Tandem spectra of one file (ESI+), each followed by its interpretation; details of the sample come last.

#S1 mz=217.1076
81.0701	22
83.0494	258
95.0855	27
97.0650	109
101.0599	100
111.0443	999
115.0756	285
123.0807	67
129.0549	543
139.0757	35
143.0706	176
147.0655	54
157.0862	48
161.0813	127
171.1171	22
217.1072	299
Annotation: The ion is C10H17O5+. It comes off at 229 s.
Peak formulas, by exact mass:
217.1072: C10H17O5+ precursor
161.0813: C7H13O4+ loss of C3H4O
157.0862: C8H13O3+ loss of C2H4O2
147.0655: C6H11O4+ loss of C4H6O
143.0706: C7H11O3+ loss of C3H6O2
129.0549: C6H9O3+ loss of C4H8O2
123.0807: C8H11O+ loss of C2H6O4
115.0756: C6H11O2+
111.0443: C6H7O2+
101.0599: C5H9O2+
97.0650: C6H9O+
83.0494: C5H7O+

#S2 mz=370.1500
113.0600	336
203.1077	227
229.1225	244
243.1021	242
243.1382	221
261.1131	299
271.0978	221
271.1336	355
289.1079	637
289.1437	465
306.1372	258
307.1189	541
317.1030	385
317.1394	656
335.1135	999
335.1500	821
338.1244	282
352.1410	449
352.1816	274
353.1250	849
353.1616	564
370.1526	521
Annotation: The ion is C17H24NO8+. It comes off at 239 s.
Peak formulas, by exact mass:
370.1526: C17H24NO8+ precursor
353.1250: C17H21O8+ loss of NH3
352.1410: C17H22NO7+ loss of H2O
338.1244: C16H20NO7+ loss of CH4O
335.1135: C17H19O7+ loss of H2O + NH3
317.1030: C17H17O6+ loss of 2 H2O + NH3
307.1189: C16H19O6+ loss of CH5NO2
289.1079: C16H17O5+ loss of CH7NO3
271.0978: C16H15O4+ loss of CH9NO4
261.1131: C15H17O4+
243.1382: C16H19O2+
243.1021: C15H15O3+
229.1225: C15H17O2+
203.1077: C13H15O2+
113.0600: C6H9O2+

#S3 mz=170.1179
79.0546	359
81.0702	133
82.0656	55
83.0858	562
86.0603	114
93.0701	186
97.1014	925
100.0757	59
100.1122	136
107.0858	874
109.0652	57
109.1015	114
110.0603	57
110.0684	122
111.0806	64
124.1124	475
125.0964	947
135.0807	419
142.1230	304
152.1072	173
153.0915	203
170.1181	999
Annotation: The ion is C9H16NO2+. It comes off at 244 s.
Peak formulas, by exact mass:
170.1181: C9H16NO2+ precursor
153.0915: C9H13O2+ loss of NH3
152.1072: C9H14NO+ loss of H2O
142.1230: C8H16NO+ loss of CO
135.0807: C9H11O+ loss of H2O + NH3
125.0964: C8H13O+ loss of CH3NO
124.1124: C8H14N+ loss of CH2O2
111.0806: C7H11O+ loss of C2H5NO
110.0603: C6H8NO+ loss of C3H8O
109.1015: C8H13+ loss of CH3NO2
109.0652: C7H9O+ loss of C2H7NO
107.0858: C8H11+ loss of CH5NO2
100.1122: C6H14N+ loss of C3H2O2
100.0757: C5H10NO+ loss of C4H6O
97.1014: C7H13+ loss of C2H3NO2
93.0701: C7H9+ loss of C2H7NO2
86.0603: C4H8NO+ loss of C5H8O
83.0858: C6H11+ loss of C3H5NO2
82.0656: C5H8N+ loss of C4H8O2
81.0702: C6H9+ loss of C3H7NO2
79.0546: C6H7+ loss of C3H9NO2

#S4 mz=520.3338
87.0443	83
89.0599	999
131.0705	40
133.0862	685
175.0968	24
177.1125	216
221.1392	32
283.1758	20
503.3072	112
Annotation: Neutral formula C22H46O12 ([M+NH4]+); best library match undecaethylene glycol, SMILES OCCOCCOCCOCCOCCOCCOCCOCCOCCOCCOCCO. Compound class: Organooxygen compounds. It comes off at 256 s.
Peak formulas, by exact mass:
503.3072: C22H47O12+ loss of NH3
221.1392: C10H21O5+
177.1125: C8H17O4+
175.0968: C8H15O4+
133.0862: C6H13O3+
131.0705: C6H11O3+
89.0599: C4H9O2+
87.0443: C4H7O2+

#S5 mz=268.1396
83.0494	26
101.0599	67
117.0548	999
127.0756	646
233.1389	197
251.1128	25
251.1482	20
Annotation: Likely formula C10H18O7 ([M+NH4]+, ion C10H22NO7+). It comes off at 241 s.
Peak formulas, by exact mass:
127.0756: C7H11O2+
117.0548: C5H9O3+
101.0599: C5H9O2+
Ranked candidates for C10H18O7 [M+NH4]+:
CC(O)C(=O)OCCOCCOC(=O)C(C)O: 14%
3-[2-[2-(2-carboxyethoxy)ethoxy]ethoxy]propanoic acid, O=C(O)CCOCCOCCOCCC(=O)O: 4%
not listed: 82%

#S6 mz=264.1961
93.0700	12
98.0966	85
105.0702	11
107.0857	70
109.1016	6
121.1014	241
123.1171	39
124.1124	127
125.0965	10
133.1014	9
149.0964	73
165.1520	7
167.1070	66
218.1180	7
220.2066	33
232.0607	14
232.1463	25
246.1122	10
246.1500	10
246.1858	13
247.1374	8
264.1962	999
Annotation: The ion is C16H26NO2+. It comes off at 243 s.
Peak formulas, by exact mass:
264.1962: C16H26NO2+ precursor
246.1858: C16H24NO+ loss of H2O
232.1463: C15H20O2+•
220.2066: C15H26N+ loss of CO2
167.1070: C10H15O2+ loss of C6H11N
149.0964: C10H13O+
125.0965: C8H13O+
124.1124: C8H14N+
123.1171: C9H15+
121.1014: C9H13+
107.0857: C8H11+
105.0702: C8H9+
98.0966: C6H12N+
93.0700: C7H9+

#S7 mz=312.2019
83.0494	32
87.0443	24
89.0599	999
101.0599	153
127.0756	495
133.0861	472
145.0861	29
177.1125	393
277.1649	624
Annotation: Likely formula C13H26O7 ([M+NH4]+, ion C13H30NO7+). It comes off at 247 s.
Peak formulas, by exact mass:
277.1649: C13H25O6+ loss of H2O + NH3
177.1125: C8H17O4+
133.0861: C6H13O3+
127.0756: C7H11O2+
101.0599: C5H9O2+
89.0599: C4H9O2+

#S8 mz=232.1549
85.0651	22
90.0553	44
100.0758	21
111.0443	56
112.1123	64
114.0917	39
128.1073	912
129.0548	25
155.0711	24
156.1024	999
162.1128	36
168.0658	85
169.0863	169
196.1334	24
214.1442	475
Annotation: The ion is C11H22NO4+. It comes off at 239 s.
Peak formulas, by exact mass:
214.1442: C11H20NO3+ loss of H2O
169.0863: C9H13O3+ loss of C2H9NO
156.1024: C8H14NO2+ loss of C3H8O2
128.1073: C7H14NO+
112.1123: C7H14N+
111.0443: C6H7O2+
90.0553: C3H8NO2+

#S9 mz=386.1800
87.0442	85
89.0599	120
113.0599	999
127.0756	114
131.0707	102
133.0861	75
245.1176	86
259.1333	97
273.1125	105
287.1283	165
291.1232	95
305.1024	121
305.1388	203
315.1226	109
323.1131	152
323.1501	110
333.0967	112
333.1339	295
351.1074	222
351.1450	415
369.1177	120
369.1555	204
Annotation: Likely formula C18H24O8 ([M+NH4]+, ion C18H28NO8+). It comes off at 255 s.
Peak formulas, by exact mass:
369.1555: C18H25O8+ loss of NH3
351.1450: C18H23O7+ loss of H2O + NH3
333.1339: C18H21O6+ loss of 2 H2O + NH3
323.1501: C17H23O6+ loss of CH5NO2
323.1131: C16H19O7+ loss of C2H9NO
315.1226: C18H19O5+ loss of H9NO3
305.1388: C17H21O5+ loss of CH7NO3
305.1024: C16H17O6+ loss of C2H11NO2
291.1232: C16H19O5+ loss of C2H9NO3
287.1283: C17H19O4+ loss of CH9NO4
273.1125: C16H17O4+
259.1333: C16H19O3+
245.1176: C15H17O3+
133.0861: C6H13O3+
131.0707: C6H11O3+
127.0756: C7H11O2+
113.0599: C6H9O2+
89.0599: C4H9O2+
87.0442: C4H7O2+

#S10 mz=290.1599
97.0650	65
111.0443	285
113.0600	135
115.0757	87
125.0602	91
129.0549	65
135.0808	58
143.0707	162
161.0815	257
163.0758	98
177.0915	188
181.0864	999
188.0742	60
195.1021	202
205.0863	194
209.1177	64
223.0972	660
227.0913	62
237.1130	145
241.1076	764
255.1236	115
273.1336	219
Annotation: The ion is C13H24NO6+. It comes off at 250 s.
Peak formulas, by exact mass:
273.1336: C13H21O6+ loss of NH3
255.1236: C13H19O5+ loss of H2O + NH3
241.1076: C12H17O5+ loss of CH7NO
237.1130: C13H17O4+ loss of 2 H2O + NH3
227.0913: C11H15O5+ loss of C2H9NO
223.0972: C12H15O4+ loss of CH9NO2
209.1177: C12H17O3+ loss of CH7NO3
205.0863: C12H13O3+ loss of CH11NO3
195.1021: C11H15O3+ loss of C2H9NO3
181.0864: C10H13O3+
177.0915: C11H13O2+
163.0758: C10H11O2+
161.0815: C7H13O4+
143.0707: C7H11O3+
135.0808: C9H11O+
129.0549: C6H9O3+
125.0602: C7H9O2+
115.0757: C6H11O2+
113.0600: C6H9O2+
111.0443: C6H7O2+
97.0650: C6H9O+

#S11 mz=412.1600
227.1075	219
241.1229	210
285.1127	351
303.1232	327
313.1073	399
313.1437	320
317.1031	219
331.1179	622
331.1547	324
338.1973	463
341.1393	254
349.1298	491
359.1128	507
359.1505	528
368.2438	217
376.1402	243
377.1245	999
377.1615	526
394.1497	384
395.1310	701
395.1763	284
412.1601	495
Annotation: The ion is C19H26NO9+. It comes off at 234 s.
Peak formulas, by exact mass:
412.1601: C19H26NO9+ precursor
394.1497: C19H24NO8+ loss of H2O
377.1245: C19H21O8+ loss of H2O + NH3
376.1402: C19H22NO7+ loss of 2 H2O
359.1128: C19H19O7+ loss of 2 H2O + NH3
349.1298: C18H21O7+ loss of CH5NO2
331.1179: C18H19O6+ loss of CH7NO3
317.1031: C17H17O6+ loss of C2H9NO3
313.1073: C18H17O5+ loss of CH9NO4
303.1232: C17H19O5+
285.1127: C17H17O4+
241.1229: C16H17O2+
227.1075: C15H15O2+

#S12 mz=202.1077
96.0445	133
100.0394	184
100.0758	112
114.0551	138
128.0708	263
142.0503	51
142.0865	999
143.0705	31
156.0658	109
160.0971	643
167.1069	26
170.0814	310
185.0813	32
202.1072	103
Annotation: The ion is C9H16NO4+. It comes off at 225 s.
Peak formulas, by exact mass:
202.1072: C9H16NO4+ precursor
170.0814: C8H12NO3+ loss of CH4O
160.0971: C7H14NO3+ loss of C2H2O
156.0658: C7H10NO3+ loss of C2H6O
142.0865: C7H12NO2+ loss of C2H4O2
142.0503: C6H8NO3+ loss of C3H8O
128.0708: C6H10NO2+ loss of C3H6O2
114.0551: C5H8NO2+ loss of C4H8O2
100.0758: C5H10NO+
100.0394: C4H6NO2+
96.0445: C5H6NO+

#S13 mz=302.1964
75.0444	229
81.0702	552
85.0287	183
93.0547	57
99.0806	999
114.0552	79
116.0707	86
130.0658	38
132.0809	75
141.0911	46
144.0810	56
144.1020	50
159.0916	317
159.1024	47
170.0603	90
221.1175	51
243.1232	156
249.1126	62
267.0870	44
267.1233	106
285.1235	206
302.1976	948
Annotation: The ion is C15H28NO5+. It comes off at 235 s.
Peak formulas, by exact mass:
302.1976: C15H28NO5+ precursor
243.1232: C12H19O5+ loss of C3H9N
221.1175: C13H17O3+ loss of C2H11NO2
159.1024: C8H15O3+
144.1020: C7H14NO2+
144.0810: C10H10N+
141.0911: C8H13O2+
132.0809: C9H10N+
116.0707: C5H10NO2+
114.0552: C5H8NO2+
99.0806: C6H11O+
93.0547: C3H9O3+
85.0287: C4H5O2+
81.0702: C6H9+
75.0444: C3H7O2+

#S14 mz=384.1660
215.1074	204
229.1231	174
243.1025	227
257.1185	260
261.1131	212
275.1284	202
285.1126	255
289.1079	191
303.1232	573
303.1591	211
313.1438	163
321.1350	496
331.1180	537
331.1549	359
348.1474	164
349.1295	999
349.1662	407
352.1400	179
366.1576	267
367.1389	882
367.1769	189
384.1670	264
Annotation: The ion is C18H26NO8+. It comes off at 256 s.
Peak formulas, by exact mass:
384.1670: C18H26NO8+ precursor
367.1389: C18H23O8+ loss of NH3
352.1400: C17H22NO7+ loss of CH4O
349.1295: C18H21O7+ loss of H2O + NH3
331.1180: C18H19O6+ loss of 2 H2O + NH3
321.1350: C17H21O6+ loss of CH5NO2
303.1232: C17H19O5+ loss of CH7NO3
289.1079: C16H17O5+ loss of C2H9NO3
285.1126: C17H17O4+ loss of CH9NO4
275.1284: C16H19O4+
261.1131: C15H17O4+
257.1185: C16H17O3+
243.1025: C15H15O3+
229.1231: C15H17O2+
215.1074: C14H15O2+

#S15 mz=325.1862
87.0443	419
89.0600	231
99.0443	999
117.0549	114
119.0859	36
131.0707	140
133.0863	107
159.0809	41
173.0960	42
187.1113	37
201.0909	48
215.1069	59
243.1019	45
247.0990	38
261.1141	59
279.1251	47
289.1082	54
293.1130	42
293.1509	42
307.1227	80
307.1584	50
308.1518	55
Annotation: Likely formula C14H28O8 ([M+H]+, ion C14H29O8+). It comes off at 250 s.
Peak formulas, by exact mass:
173.0960: C12H13O+
159.0809: C11H11O+
133.0863: C6H13O3+
131.0707: C6H11O3+
117.0549: C5H9O3+
99.0443: C5H7O2+
89.0600: C4H9O2+
87.0443: C4H7O2+
Ranked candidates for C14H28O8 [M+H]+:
COC(=O)CCOCCOCCOCCOCCOCCO: 14%
not listed: 86%

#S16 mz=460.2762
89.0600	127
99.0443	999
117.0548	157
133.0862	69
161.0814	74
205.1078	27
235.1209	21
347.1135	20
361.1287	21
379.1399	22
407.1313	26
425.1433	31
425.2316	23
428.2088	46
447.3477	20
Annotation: Likely formula C19H38O11 ([M+NH4]+, ion C19H42NO11+). It comes off at 251 s.
Peak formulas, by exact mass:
161.0814: C7H13O4+
133.0862: C6H13O3+
117.0548: C5H9O3+
99.0443: C5H7O2+
89.0600: C4H9O2+
Ranked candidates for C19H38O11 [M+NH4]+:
O=C(O)CCOCCOCCOCCOCCOCCOCCOCCOCCO: 10%
not listed: 90%

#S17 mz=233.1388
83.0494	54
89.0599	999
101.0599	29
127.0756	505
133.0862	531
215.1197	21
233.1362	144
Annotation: The ion is C11H21O5+. It comes off at 225 s.
Peak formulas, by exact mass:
233.1362: C11H21O5+ precursor
133.0862: C6H13O3+
127.0756: C7H11O2+
89.0599: C4H9O2+
83.0494: C5H7O+

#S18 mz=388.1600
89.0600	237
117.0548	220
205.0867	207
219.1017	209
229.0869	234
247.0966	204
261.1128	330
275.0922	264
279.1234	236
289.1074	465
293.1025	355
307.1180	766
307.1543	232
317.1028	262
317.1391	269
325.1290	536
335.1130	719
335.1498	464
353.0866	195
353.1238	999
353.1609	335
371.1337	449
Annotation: Likely formula C17H22O9 ([M+NH4]+, ion C17H26NO9+). It comes off at 234 s.
Peak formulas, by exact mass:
371.1337: C17H23O9+ loss of NH3
353.1238: C17H21O8+ loss of H2O + NH3
335.1130: C17H19O7+ loss of 2 H2O + NH3
325.1290: C16H21O7+ loss of CH5NO2
317.1028: C17H17O6+ loss of H9NO3
307.1180: C16H19O6+ loss of CH7NO3
293.1025: C15H17O6+ loss of C2H9NO3
289.1074: C16H17O5+ loss of CH9NO4
279.1234: C15H19O5+
275.0922: C15H15O5+
261.1128: C15H17O4+
247.0966: C14H15O4+
229.0869: C14H13O3+
219.1017: C13H15O3+
205.0867: C12H13O3+
117.0548: C5H9O3+
89.0600: C4H9O2+

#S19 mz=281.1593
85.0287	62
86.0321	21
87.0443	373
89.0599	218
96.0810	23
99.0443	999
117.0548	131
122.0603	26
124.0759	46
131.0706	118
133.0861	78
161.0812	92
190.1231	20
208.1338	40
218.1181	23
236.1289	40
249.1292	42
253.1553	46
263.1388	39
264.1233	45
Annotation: Likely formula C12H24O7 ([M+H]+, ion C12H25O7+). It comes off at 229 s.
Peak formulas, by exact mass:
161.0812: C7H13O4+
133.0861: C6H13O3+
131.0706: C6H11O3+
117.0548: C5H9O3+
99.0443: C5H7O2+
89.0599: C4H9O2+
87.0443: C4H7O2+
85.0287: C4H5O2+
Ranked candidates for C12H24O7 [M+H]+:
COC(=O)CCOCCOCCOCCOCCO: 30%
COCCOC(=O)CCOCCOCCOCCO (in silico): 4%
not listed: 66%

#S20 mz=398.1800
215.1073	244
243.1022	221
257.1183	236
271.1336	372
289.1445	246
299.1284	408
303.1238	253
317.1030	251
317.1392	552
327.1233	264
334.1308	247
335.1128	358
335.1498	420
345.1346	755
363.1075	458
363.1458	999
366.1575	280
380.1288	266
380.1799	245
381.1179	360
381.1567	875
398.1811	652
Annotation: Likely formula C19H24O8 ([M+NH4]+, ion C19H28NO8+). It comes off at 251 s.
Peak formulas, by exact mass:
398.1811: C19H28NO8+ precursor
363.1458: C19H23O7+ loss of H2O + NH3
345.1346: C19H21O6+ loss of 2 H2O + NH3
335.1498: C18H23O6+ loss of CH5NO2
335.1128: C17H19O7+ loss of C2H9NO
327.1233: C19H19O5+ loss of H9NO3
317.1392: C18H21O5+ loss of CH7NO3
317.1030: C17H17O6+ loss of C2H11NO2
303.1238: C17H19O5+ loss of C2H9NO3
299.1284: C18H19O4+ loss of CH9NO4
289.1445: C17H21O4+
271.1336: C17H19O3+
257.1183: C16H17O3+
215.1073: C14H15O2+

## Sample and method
Source given for the study: environmental samples
Mass spectrometer: Q Exactive
Study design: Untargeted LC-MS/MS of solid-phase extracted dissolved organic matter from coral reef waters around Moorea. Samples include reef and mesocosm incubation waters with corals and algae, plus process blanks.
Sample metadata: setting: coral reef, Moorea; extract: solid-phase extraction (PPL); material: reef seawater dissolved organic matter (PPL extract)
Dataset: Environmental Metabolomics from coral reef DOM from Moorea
